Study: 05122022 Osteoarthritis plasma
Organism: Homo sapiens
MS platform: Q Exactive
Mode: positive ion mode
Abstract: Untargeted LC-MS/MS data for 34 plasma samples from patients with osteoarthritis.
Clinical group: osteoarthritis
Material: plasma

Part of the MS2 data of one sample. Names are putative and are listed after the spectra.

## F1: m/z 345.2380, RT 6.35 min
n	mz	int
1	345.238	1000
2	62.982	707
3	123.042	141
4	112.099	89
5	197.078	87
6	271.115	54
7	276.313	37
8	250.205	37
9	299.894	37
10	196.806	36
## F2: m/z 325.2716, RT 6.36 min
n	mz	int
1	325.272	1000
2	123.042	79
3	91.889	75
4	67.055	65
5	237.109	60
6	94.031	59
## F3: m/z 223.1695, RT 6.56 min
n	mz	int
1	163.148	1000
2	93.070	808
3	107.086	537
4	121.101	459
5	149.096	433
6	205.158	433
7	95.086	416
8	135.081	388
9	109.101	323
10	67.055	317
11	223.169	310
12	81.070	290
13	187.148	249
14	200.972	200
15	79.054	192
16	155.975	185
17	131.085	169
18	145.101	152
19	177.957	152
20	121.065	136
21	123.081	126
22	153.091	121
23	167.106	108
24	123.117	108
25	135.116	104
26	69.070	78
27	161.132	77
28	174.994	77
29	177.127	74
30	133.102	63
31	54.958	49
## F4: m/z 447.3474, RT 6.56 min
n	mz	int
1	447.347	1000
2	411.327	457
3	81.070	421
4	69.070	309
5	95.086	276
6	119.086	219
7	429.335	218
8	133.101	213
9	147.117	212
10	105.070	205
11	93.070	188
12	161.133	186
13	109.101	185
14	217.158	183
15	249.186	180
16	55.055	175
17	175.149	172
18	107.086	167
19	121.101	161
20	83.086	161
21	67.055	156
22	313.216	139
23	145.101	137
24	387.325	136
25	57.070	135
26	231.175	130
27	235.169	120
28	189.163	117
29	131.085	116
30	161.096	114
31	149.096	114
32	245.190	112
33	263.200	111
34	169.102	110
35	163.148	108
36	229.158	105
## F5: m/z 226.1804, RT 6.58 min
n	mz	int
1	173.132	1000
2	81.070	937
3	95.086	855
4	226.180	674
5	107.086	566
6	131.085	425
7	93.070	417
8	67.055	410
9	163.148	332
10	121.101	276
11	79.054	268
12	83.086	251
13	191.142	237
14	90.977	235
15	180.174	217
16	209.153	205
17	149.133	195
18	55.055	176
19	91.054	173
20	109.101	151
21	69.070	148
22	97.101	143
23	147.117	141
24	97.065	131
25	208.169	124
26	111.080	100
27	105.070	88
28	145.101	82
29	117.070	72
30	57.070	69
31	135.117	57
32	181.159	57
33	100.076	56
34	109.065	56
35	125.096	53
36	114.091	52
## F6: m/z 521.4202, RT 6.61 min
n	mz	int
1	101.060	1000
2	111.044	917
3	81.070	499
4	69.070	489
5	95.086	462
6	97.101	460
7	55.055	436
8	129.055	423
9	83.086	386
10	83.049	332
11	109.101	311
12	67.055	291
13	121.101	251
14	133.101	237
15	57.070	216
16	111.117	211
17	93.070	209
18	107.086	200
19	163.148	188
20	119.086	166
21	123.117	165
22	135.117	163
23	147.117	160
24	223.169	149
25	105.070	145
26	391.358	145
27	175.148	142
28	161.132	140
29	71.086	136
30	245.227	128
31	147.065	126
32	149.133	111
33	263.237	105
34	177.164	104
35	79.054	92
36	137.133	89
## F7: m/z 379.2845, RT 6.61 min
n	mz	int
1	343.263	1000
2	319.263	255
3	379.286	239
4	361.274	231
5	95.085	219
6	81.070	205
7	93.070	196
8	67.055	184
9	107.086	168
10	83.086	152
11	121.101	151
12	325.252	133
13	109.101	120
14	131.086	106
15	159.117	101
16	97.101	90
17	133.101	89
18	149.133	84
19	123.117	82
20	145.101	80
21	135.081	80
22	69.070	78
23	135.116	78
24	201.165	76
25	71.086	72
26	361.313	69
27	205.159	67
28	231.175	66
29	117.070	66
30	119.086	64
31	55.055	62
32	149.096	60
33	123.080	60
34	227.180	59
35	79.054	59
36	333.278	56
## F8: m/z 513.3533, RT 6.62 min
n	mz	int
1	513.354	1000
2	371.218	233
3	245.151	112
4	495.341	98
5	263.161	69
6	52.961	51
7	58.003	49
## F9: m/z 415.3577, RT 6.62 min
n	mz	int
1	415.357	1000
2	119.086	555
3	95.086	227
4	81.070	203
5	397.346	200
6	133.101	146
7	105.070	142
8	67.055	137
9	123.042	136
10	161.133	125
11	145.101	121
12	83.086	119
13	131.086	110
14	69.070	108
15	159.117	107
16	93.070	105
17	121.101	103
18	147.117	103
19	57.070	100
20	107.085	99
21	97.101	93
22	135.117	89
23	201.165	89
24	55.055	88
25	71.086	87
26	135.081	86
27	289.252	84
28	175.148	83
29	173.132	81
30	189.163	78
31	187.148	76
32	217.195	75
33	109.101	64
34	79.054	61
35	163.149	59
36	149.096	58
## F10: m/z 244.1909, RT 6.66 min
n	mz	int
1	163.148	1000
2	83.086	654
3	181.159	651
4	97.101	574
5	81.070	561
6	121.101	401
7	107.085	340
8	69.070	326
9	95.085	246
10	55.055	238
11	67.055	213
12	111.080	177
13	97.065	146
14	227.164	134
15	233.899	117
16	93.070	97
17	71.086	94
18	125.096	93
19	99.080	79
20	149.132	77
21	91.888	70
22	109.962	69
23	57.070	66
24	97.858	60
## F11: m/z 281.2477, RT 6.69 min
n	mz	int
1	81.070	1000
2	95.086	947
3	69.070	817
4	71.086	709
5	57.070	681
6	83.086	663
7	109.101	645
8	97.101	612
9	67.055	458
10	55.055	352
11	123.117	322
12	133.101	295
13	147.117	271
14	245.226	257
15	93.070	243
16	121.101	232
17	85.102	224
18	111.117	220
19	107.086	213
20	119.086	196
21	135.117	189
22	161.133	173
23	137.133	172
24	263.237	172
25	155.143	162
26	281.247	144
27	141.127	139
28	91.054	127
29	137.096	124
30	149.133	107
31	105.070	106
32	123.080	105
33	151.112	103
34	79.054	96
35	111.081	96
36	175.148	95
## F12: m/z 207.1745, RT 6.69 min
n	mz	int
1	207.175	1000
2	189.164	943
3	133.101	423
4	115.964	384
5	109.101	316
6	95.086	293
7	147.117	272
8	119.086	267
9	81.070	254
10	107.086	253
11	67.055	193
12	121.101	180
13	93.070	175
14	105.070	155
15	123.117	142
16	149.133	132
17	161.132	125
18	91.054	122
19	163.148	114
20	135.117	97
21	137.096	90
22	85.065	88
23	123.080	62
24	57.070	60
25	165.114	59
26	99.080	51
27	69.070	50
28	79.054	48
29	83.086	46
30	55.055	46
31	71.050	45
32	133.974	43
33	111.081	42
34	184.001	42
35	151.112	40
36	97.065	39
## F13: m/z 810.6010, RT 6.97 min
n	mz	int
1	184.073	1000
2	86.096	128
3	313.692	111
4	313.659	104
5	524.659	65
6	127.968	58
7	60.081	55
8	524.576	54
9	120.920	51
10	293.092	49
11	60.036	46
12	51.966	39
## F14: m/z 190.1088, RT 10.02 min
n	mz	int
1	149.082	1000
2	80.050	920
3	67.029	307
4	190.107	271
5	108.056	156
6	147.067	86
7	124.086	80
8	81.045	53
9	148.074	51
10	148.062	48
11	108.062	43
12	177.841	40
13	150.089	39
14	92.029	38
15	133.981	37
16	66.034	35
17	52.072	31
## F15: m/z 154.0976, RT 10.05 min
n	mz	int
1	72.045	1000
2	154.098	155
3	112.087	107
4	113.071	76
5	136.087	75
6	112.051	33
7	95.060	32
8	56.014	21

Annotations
F1 (345.2380): No confident match or formula.
F2 (325.2716): Unknown.
F3 (223.1695): The ion is C14H23O2+. Confidence 1.00.
Peak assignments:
m/z 67.055 C5H7+
m/z 69.070 C5H9+
m/z 79.054 C6H7+
m/z 81.070 C6H9+
m/z 93.070 C7H9+
m/z 95.086 C7H11+
m/z 107.086 C8H11+
m/z 109.101 C8H13+
m/z 121.065 C8H9O+
m/z 121.101 C9H13+
m/z 123.081 C8H11O+
m/z 123.117 C9H15+
m/z 133.102 C10H13+
m/z 135.081 C9H11O+
m/z 135.116 C10H15+
m/z 145.101 C11H13+
m/z 149.096 C10H13O+
m/z 153.091 C9H13O2+
m/z 161.132 C12H17+
m/z 163.148 C12H19+
m/z 167.106 C10H15O2+
m/z 177.127 C12H17O+
m/z 187.148 C14H19+
m/z 205.158 C14H21O+
m/z 223.169 C14H23O2+ (precursor)
F4 (447.3474): The ion is C28H47O4+. Confidence 0.97.
Peak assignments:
m/z 55.055 C4H7+
m/z 57.070 C4H9+
m/z 67.055 C5H7+
m/z 69.070 C5H9+
m/z 81.070 C6H9+
m/z 83.086 C6H11+
m/z 93.070 C7H9+
m/z 95.086 C7H11+
m/z 105.070 C8H9+
m/z 107.086 C8H11+
m/z 109.101 C8H13+
m/z 119.086 C9H11+
m/z 121.101 C9H13+
m/z 131.085 C10H11+
m/z 133.101 C10H13+
m/z 145.101 C11H13+
m/z 147.117 C11H15+
m/z 149.096 C10H13O+
m/z 161.096 C11H13O+
m/z 161.133 C12H17+
m/z 163.148 C12H19+
m/z 169.102 C13H13+
m/z 175.149 C13H19+
m/z 189.163 C14H21+
m/z 217.158 C15H21O+
m/z 229.158 C16H21O+
m/z 231.175 C16H23O+
m/z 235.169 C15H23O2+
m/z 245.190 C17H25O+
m/z 249.186 C16H25O2+
m/z 263.200 C17H27O2+
m/z 387.325 C26H43O2+
m/z 411.327 C28H43O2+
m/z 429.335 C28H45O3+
m/z 447.347 C28H47O4+ (precursor)
F5 (226.1804): The ion is C13H24NO2+. Confidence 1.00.
Peak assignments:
m/z 55.055 C4H7+
m/z 57.070 C4H9+
m/z 67.055 C5H7+
m/z 69.070 C5H9+
m/z 79.054 C6H7+
m/z 81.070 C6H9+
m/z 83.086 C6H11+
m/z 91.054 C7H7+
m/z 93.070 C7H9+
m/z 95.086 C7H11+
m/z 97.065 C6H9O+
m/z 97.101 C7H13+
m/z 100.076 C5H10NO+
m/z 105.070 C8H9+
m/z 107.086 C8H11+
m/z 109.065 C7H9O+
m/z 109.101 C8H13+
m/z 111.080 C7H11O+
m/z 114.091 C6H12NO+
m/z 117.070 C9H9+
m/z 121.101 C9H13+
m/z 125.096 C8H13O+
m/z 131.085 C10H11+
m/z 135.117 C10H15+
m/z 145.101 C11H13+
m/z 147.117 C11H15+
m/z 149.133 C11H17+
m/z 163.148 C12H19+
m/z 173.132 C13H17+
m/z 180.174 C12H22N+
m/z 181.159 C12H21O+
m/z 191.142 C13H19O+
m/z 208.169 C13H22NO+
m/z 209.153 C13H21O2+
m/z 226.180 C13H24NO2+ (precursor)
F6 (521.4202): The ion is best explained as C32H57O5+.
Peak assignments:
m/z 55.055 C4H7+
m/z 57.070 C4H9+
m/z 67.055 C5H7+
m/z 69.070 C5H9+
m/z 71.086 C5H11+
m/z 79.054 C6H7+
m/z 81.070 C6H9+
m/z 83.049 C5H7O+
m/z 83.086 C6H11+
m/z 93.070 C7H9+
m/z 95.086 C7H11+
m/z 97.101 C7H13+
m/z 101.060 C5H9O2+
m/z 105.070 C8H9+
m/z 107.086 C8H11+
m/z 109.101 C8H13+
m/z 111.044 C6H7O2+
m/z 111.117 C8H15+
m/z 119.086 C9H11+
m/z 121.101 C9H13+
m/z 123.117 C9H15+
m/z 129.055 C6H9O3+
m/z 133.101 C10H13+
m/z 135.117 C10H15+
m/z 137.133 C10H17+
m/z 147.065 C6H11O4+
m/z 147.117 C11H15+
m/z 149.133 C11H17+
m/z 161.132 C12H17+
m/z 163.148 C12H19+
m/z 175.148 C13H19+
m/z 177.164 C13H21+
m/z 223.169 C14H23O2+
m/z 245.227 C18H29+
m/z 263.237 C18H31O+
m/z 391.358 C26H47O2+
F7 (379.2845): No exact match. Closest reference: FA 18:2;O3 ([M+H-H2O]+ 311.2217), shifted by +68.0626 (+C5H8). (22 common, 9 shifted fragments) That gives C23H39O4+. The scaffold is a hypothesis.
Peak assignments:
m/z 55.055 C4H7+
m/z 67.055 C5H7+
m/z 69.070 C5H9+
m/z 79.054 C6H7+
m/z 81.070 C6H9+
m/z 83.086 C6H11+
m/z 93.070 C7H9+
m/z 95.085 C7H11+
m/z 97.101 C7H13+
m/z 107.086 C8H11+
m/z 109.101 C8H13+
m/z 117.070 C9H9+
m/z 119.086 C9H11+
m/z 121.101 C9H13+
m/z 123.080 C8H11O+
m/z 123.117 C9H15+
m/z 131.086 C10H11+
m/z 133.101 C10H13+
m/z 135.081 C9H11O+
m/z 135.116 C10H15+
m/z 145.101 C11H13+
m/z 149.096 C10H13O+
m/z 149.133 C11H17+
m/z 159.117 C12H15+
m/z 201.165 C15H21+
m/z 205.159 C14H21O+
m/z 231.175 C16H23O+
m/z 325.252 C23H33O+
m/z 343.263 C23H35O2+
m/z 361.274 C23H37O3+
m/z 379.286 C23H39O4+ (precursor)
F8 (513.3533): Unknown.
F9 (415.3577): The ion is C28H47O2+.
Peak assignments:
m/z 55.055 C4H7+
m/z 57.070 C4H9+
m/z 67.055 C5H7+
m/z 69.070 C5H9+
m/z 71.086 C5H11+
m/z 79.054 C6H7+
m/z 81.070 C6H9+
m/z 83.086 C6H11+
m/z 93.070 C7H9+
m/z 95.086 C7H11+
m/z 97.101 C7H13+
m/z 105.070 C8H9+
m/z 107.085 C8H11+
m/z 109.101 C8H13+
m/z 119.086 C9H11+
m/z 121.101 C9H13+
m/z 131.086 C10H11+
m/z 133.101 C10H13+
m/z 135.081 C9H11O+
m/z 135.117 C10H15+
m/z 145.101 C11H13+
m/z 147.117 C11H15+
m/z 149.096 C10H13O+
m/z 159.117 C12H15+
m/z 161.133 C12H17+
m/z 163.149 C12H19+
m/z 173.132 C13H17+
m/z 175.148 C13H19+
m/z 187.148 C14H19+
m/z 189.163 C14H21+
m/z 217.195 C16H25+
m/z 289.252 C20H33O+
m/z 397.346 C28H45O+
m/z 415.357 C28H47O2+ (precursor)
F10 (244.1909): The ion is C13H26NO3+.
Peak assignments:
m/z 55.055 C4H7+
m/z 57.070 C4H9+
m/z 67.055 C5H7+
m/z 69.070 C5H9+
m/z 71.086 C5H11+
m/z 81.070 C6H9+
m/z 83.086 C6H11+
m/z 93.070 C7H9+
m/z 95.085 C7H11+
m/z 97.065 C6H9O+
m/z 97.101 C7H13+
m/z 99.080 C6H11O+
m/z 107.085 C8H11+
m/z 111.080 C7H11O+
m/z 121.101 C9H13+
m/z 125.096 C8H13O+
m/z 149.132 C11H17+
m/z 163.148 C12H19+
m/z 181.159 C12H21O+
m/z 227.164 C13H23O3+
F11 (281.2477): The ion is C18H33O2+. Likely class: Fatty Acyls. Confidence 1.00.
Peak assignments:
m/z 55.055 C4H7+
m/z 57.070 C4H9+
m/z 67.055 C5H7+
m/z 69.070 C5H9+
m/z 71.086 C5H11+
m/z 79.054 C6H7+
m/z 81.070 C6H9+
m/z 83.086 C6H11+
m/z 85.102 C6H13+
m/z 91.054 C7H7+
m/z 93.070 C7H9+
m/z 95.086 C7H11+
m/z 97.101 C7H13+
m/z 105.070 C8H9+
m/z 107.086 C8H11+
m/z 109.101 C8H13+
m/z 111.081 C7H11O+
m/z 111.117 C8H15+
m/z 119.086 C9H11+
m/z 121.101 C9H13+
m/z 123.080 C8H11O+
m/z 123.117 C9H15+
m/z 133.101 C10H13+
m/z 135.117 C10H15+
m/z 137.096 C9H13O+
m/z 137.133 C10H17+
m/z 141.127 C9H17O+
m/z 147.117 C11H15+
m/z 149.133 C11H17+
m/z 151.112 C10H15O+
m/z 155.143 C10H19O+
m/z 245.226 C18H29+
m/z 263.237 C18H31O+
m/z 281.247 C18H33O2+ (precursor)
F12 (207.1745): The ion is C14H23O+. Confidence 1.00.
Peak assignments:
m/z 55.055 C4H7+
m/z 57.070 C4H9+
m/z 67.055 C5H7+
m/z 69.070 C5H9+
m/z 71.050 C4H7O+
m/z 79.054 C6H7+
m/z 81.070 C6H9+
m/z 83.086 C6H11+
m/z 85.065 C5H9O+
m/z 91.054 C7H7+
m/z 93.070 C7H9+
m/z 95.086 C7H11+
m/z 97.065 C6H9O+
m/z 99.080 C6H11O+
m/z 105.070 C8H9+
m/z 107.086 C8H11+
m/z 109.101 C8H13+
m/z 111.081 C7H11O+
m/z 119.086 C9H11+
m/z 121.101 C9H13+
m/z 123.080 C8H11O+
m/z 123.117 C9H15+
m/z 133.101 C10H13+
m/z 135.117 C10H15+
m/z 137.096 C9H13O+
m/z 147.117 C11H15+
m/z 149.133 C11H17+
m/z 151.112 C10H15O+
m/z 161.132 C12H17+
m/z 163.148 C12H19+
m/z 189.164 C14H21+
m/z 207.175 C14H23O+ (precursor)
F13 (810.6010): PC 38:4, C46H84NO8P, [M+H]+; phosphatidylcholine by its class-specific fragments. Only the total of carbons and double bonds is known.
Peak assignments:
m/z 60.081 C3H10N+
m/z 86.096 C5H12N+
m/z 184.073 C5H15NO4P+
m/z 524.576 C35H74NO+
F14 (190.1088): The ion is C9H12N5+. Confidence 0.98.
Peak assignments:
m/z 67.029 C3H3N2+
m/z 80.050 C5H6N+
m/z 81.045 C4H5N2+
m/z 108.056 C5H6N3+
m/z 147.067 C7H7N4+
m/z 148.062 C6H6N5+
m/z 149.082 C7H9N4+
m/z 190.107 C9H12N5+ (precursor)
F15 (154.0976): The ion is C7H12N3O+.
Peak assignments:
m/z 72.045 C3H6NO+
m/z 112.087 C5H10N3+
m/z 113.071 C5H9N2O+
m/z 136.087 C7H10N3+
m/z 154.098 C7H12N3O+ (precursor)
